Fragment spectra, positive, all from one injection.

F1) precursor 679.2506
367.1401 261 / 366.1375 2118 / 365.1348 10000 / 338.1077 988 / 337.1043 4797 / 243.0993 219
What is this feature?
Precursor ion composition C21H48N2O20P+; no structure assigned. It comes off at 0.4 min.

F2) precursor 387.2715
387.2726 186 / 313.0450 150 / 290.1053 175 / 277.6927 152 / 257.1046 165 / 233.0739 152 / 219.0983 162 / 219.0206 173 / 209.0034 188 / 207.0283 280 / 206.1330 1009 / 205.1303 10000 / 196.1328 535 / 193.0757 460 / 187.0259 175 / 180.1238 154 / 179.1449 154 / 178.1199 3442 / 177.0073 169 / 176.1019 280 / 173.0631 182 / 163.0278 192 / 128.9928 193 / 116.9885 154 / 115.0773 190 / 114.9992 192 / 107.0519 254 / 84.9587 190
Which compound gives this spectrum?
Ion formula C20H36N4NaO2+; adduct and structure open. (p = 0.98). It comes off at 4.0 min.
Assigned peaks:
- 387.2726 precursor
- 205.1303 C10H18N2NaO+
- 196.1328 C11H18NO2+
- 178.1199 C9H17NNaO+

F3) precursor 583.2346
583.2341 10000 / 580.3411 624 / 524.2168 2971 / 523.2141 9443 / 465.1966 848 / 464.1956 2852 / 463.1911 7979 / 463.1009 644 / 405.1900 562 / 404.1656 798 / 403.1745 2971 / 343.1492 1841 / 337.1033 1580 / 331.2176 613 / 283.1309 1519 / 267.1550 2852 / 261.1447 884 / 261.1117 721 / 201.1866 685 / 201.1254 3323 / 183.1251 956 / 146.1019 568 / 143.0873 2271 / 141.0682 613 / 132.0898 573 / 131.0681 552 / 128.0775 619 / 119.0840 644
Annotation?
Ion formula C26H40NaO13+; adduct and structure open. (p = 0.91). It comes off at 5.3 min.
Assigned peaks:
- 583.2341 precursor
- 523.2141 C24H36NaO11+ (loss of C2H4O2)
- 463.1911 C22H32NaO9+
- 405.1900 C22H29O7+
- 343.1492 C18H24NaO5+
- 267.1550 C13H24NaO4+
- 261.1447 C14H22NaO3+
- 261.1117 C15H17O4+
- 201.1254 C12H18NaO+

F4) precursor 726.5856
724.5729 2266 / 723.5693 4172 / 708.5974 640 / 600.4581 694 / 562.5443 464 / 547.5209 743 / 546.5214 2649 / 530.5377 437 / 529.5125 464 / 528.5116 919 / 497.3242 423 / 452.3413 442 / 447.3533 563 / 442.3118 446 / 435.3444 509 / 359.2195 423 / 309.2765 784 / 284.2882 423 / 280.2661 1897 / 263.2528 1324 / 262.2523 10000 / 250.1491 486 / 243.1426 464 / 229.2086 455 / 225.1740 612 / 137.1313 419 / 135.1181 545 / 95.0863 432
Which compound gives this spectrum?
Likely formula C42H79NO8 ([M+H]+, ion C42H80NO8+). (p = 0.92). It comes off at 11.3 min.
Assigned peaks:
- 547.5209 C40H67+
- 546.5214 C36H68NO2+
- 528.5116 C36H66NO+
- 435.3444 C27H47O4+
- 359.2195 C22H31O4+
- 309.2765 C20H37O2+
- 262.2523 C18H32N+
- 137.1313 C10H17+

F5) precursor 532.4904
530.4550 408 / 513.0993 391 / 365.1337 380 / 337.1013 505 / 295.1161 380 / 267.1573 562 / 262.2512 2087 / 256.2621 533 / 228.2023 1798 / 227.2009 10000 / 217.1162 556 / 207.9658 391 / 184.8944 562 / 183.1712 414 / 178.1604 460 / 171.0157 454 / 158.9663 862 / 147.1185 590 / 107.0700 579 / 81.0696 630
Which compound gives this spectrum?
Ion formula C31H66NO5+; adduct and structure open. (p = 0.99). It comes off at 11.7 min.
Assigned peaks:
- 262.2512 C18H32N+
- 256.2621 C16H34NO+
- 227.2009 C14H27O2+
- 107.0700 C4H11O3+
- 81.0696 C6H9+

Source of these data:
Organism: Homo sapiens
MS platform: maXis
Study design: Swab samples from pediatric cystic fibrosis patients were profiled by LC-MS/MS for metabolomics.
Clinical group: pediatric cystic fibrosis
Method: maXis LC-MS/MS
Study: Pediatric CF samples
